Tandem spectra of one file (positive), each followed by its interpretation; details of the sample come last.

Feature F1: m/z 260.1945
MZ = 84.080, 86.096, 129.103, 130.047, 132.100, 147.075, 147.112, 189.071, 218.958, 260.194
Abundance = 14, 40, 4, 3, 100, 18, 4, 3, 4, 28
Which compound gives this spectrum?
Ion C12H26N3O3+, likely [M+H]+ of C12H25N3O3; structure open. Likely class: Carboxylic acids and derivatives. Eluted at 0.5 min.
Peak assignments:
  84.080 C5H10N+
  86.096 C5H12N+
  132.100 C6H14NO2+
  147.075 C5H11N2O3+
  260.194 precursor

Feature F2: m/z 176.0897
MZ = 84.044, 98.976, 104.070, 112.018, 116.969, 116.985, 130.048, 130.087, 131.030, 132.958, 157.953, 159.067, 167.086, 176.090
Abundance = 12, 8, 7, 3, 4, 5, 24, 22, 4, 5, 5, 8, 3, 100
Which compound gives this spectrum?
Ion C7H14NO4+, likely [M+H]+ of C7H13NO4; structure open. Likely class: Carboxylic acids and derivatives. Eluted at 0.7 min.
Peak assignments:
  84.044 C4H6NO+ (C3H8O3 lost)
  104.070 C4H10NO2+ (C3H4O2 lost)
  130.048 C5H8NO3+ (C2H6O lost)
  130.087 C6H12NO2+ (CH2O2 lost)
  176.090 precursor
Chance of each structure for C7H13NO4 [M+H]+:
  Poly(gamma-ethyl L-glutamate), CCOC(=O)CCC(N)C(=O)O 0.39
  not listed 0.61

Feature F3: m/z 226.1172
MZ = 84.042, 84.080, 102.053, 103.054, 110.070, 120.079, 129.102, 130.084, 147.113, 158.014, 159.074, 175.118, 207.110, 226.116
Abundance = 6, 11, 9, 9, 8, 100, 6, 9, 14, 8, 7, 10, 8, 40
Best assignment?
C10H16N3O3+ fits the precursor and fragments; [M+H]+ of C10H15N3O3. Structure not assigned. Eluted at 1.6 min.
Peak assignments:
  84.042 C4H6NO+
  84.080 C5H10N+
  102.053 C4H8NO2+
  103.054 C8H7+
  110.070 C5H8N3+
  120.079 C8H10N+
  129.102 C6H13N2O+ (C4H3NO2 lost)
  130.084 C6H12NO2+ (C4H4N2O lost)
  159.074 C6H11N2O3+ (C4H5N lost)
  226.116 precursor

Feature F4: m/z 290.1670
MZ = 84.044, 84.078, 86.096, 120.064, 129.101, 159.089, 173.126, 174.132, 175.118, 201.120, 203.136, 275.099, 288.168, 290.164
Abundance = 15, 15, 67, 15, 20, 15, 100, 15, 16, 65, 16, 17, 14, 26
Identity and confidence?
Ion C12H24N3O5+, likely [M+H]+ of C12H23N3O5; structure open. Eluted at 1.6 min.
Peak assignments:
  84.044 C4H6NO+
  84.078 C5H10N+
  86.096 C5H12N+
  120.064 C4H10NO3+
  129.101 C6H13N2O+
  159.089 C10H11N2+
  173.126 C8H17N2O2+
  201.120 C9H17N2O3+ (C3H7NO2 lost)
  203.136 C9H19N2O3+ (C3H5NO2 lost)

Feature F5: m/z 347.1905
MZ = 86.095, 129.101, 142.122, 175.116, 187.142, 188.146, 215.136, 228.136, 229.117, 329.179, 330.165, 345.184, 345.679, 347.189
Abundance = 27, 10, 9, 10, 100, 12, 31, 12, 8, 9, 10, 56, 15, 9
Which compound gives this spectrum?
Ion C14H27N4O6+, likely [M+H]+ of C14H26N4O6; structure open. Likely class: Polypeptides. Eluted at 1.6 min.
Peak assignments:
  86.095 C5H12N+
  129.101 C6H13N2O+
  142.122 C8H16NO+
  175.116 C6H15N4O2+
  187.142 C9H19N2O2+
  215.136 C10H19N2O3+
  229.117 C10H17N2O4+
  329.179 C14H25N4O5+ (H2O lost)
  330.165 C14H24N3O6+ (NH3 lost)
  347.189 precursor

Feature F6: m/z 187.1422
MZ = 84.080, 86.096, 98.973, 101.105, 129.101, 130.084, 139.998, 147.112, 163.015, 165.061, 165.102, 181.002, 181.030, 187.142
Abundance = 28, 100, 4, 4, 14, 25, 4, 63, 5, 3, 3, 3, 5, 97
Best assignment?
Ion formula C9H19N2O2+; adduct and structure open. Possibly formed in the source. Eluted at 1.7 min.
Peak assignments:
  84.080 C5H10N+
  86.096 C5H12N+
  101.105 C5H13N2+ (C4H6O2 lost)
  129.101 C6H13N2O+ (C3H6O lost)
  130.084 C6H12NO2+ (C3H7N lost)
  147.112 C6H15N2O2+ (C3H4 lost)
  187.142 precursor

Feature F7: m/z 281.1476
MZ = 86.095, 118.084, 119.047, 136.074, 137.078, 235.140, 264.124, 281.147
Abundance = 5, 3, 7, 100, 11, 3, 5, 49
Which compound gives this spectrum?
Ion C14H21N2O4+, likely [M+H]+ of C14H20N2O4; structure open. Likely class: Carboxylic acids and derivatives. Eluted at 1.7 min.
Peak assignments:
  86.095 C5H12N+
  119.047 C8H7O+
  136.074 C8H10NO+
  281.147 precursor
Chance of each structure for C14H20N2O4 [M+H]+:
  CCCC(N)C(=O)NC(Cc1ccc(O)cc1)C(=O)O 0.11
  Tyrosyl-Valine, CC(C)C(NC(=O)C(N)Cc1ccc(O)cc1)C(=O)O 0.05
  CCC(CN)C(=O)NC(Cc1ccc(O)cc1)C(=O)O 0.03
  not listed 0.81

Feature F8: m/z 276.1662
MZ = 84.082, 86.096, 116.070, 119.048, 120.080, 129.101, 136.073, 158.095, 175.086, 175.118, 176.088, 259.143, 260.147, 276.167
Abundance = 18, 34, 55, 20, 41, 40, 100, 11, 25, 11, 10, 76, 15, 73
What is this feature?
Ion formula C15H22N3O2+; adduct and structure open. Likely class: Carboxylic acids and derivatives. Eluted at 1.8 min.
Peak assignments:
  84.082 C5H10N+
  86.096 C5H12N+
  116.070 C5H10NO2+
  119.048 C8H7O+
  120.080 C8H10N+
  129.101 C6H13N2O+
  136.073 C8H10NO+
  158.095 C11H12N+
  175.086 C10H11N2O+
  259.143 C15H19N2O2+ (NH3 lost)
  276.167 precursor
Chance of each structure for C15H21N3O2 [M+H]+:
  3-(4-aminobutyl)-6-benzylpiperazine-2,5-dione, NCCCCC1NC(=O)C(Cc2ccccc2)NC1=O 0.22
  CC(C)C1(C)N=C(C(N)Cc2ccc(O)cc2)NC1=O 0.06
  not listed 0.72

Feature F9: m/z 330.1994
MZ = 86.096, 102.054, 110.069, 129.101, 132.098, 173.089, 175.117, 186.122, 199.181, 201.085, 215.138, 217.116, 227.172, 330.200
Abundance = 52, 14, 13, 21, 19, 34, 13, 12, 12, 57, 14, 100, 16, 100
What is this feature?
Ion C15H28N3O5+, likely [M+H]+ of C15H27N3O5; structure open. Eluted at 1.9 min.
Peak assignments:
  86.096 C5H12N+
  102.054 C4H8NO2+
  110.069 C5H8N3+
  129.101 C6H13N2O+
  173.089 C7H13N2O3+
  186.122 C8H16N3O2+
  201.085 C8H13N2O4+
  215.138 C10H19N2O3+
  217.116 C9H17N2O4+
  227.172 C12H23N2O2+
  330.200 precursor
Chance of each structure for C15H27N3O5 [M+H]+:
  Ile-Pro-Thr, CCC(C)C(N)C(=O)N1CCCC1C(=O)NC(C(=O)O)C(C)O 0.19
  Leu-Pro-Thr, CC(C)CC(N)C(=O)N1CCCC1C(=O)NC(C(=O)O)C(C)O 0.06
  Ile-Thr-Pro, CCC(C)C(N)C(=O)NC(C(=O)N1CCCC1C(=O)O)C(C)O 0.03
  not listed 0.72

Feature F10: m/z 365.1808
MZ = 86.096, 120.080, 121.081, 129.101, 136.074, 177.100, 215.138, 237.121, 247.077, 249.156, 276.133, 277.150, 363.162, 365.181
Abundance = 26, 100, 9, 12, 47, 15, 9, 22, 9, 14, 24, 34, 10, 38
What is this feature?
Ion formula C17H25N4O5+; adduct and structure open. This ion alone may not settle the call. Eluted at 2.0 min.
Peak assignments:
  86.096 C5H12N+
  120.080 C8H10N+
  129.101 C6H13N2O+
  136.074 C8H10NO+
  177.100 C10H13N2O+
  215.138 C10H19N2O3+
  237.121 C12H17N2O3+
  276.133 C14H18N3O3+ (C3H7NO2 lost)
  365.181 precursor

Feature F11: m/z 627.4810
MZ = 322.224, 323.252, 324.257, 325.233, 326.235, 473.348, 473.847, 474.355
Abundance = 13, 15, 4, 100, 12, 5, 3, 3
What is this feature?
Ion formula C34H68NaO8+; adduct and structure open. Likely class: Glycerolipids. Eluted at 8.5 min.

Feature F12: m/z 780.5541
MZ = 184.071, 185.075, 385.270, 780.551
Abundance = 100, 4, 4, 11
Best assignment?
Ion C44H79NO8P+, likely [M+H]+ of C44H78NO8P; structure open. Likely class: Glycerophospholipids. Eluted at 11.8 min.
Peak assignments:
  184.071 C5H15NO4P+
  780.551 precursor

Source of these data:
Species: Mus musculus
Mass spectrometer: maXis
Preparation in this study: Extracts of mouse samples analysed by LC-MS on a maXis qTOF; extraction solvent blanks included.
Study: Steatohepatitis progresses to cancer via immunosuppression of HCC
Keywords: HCC, NAFLD, NASH
Accession: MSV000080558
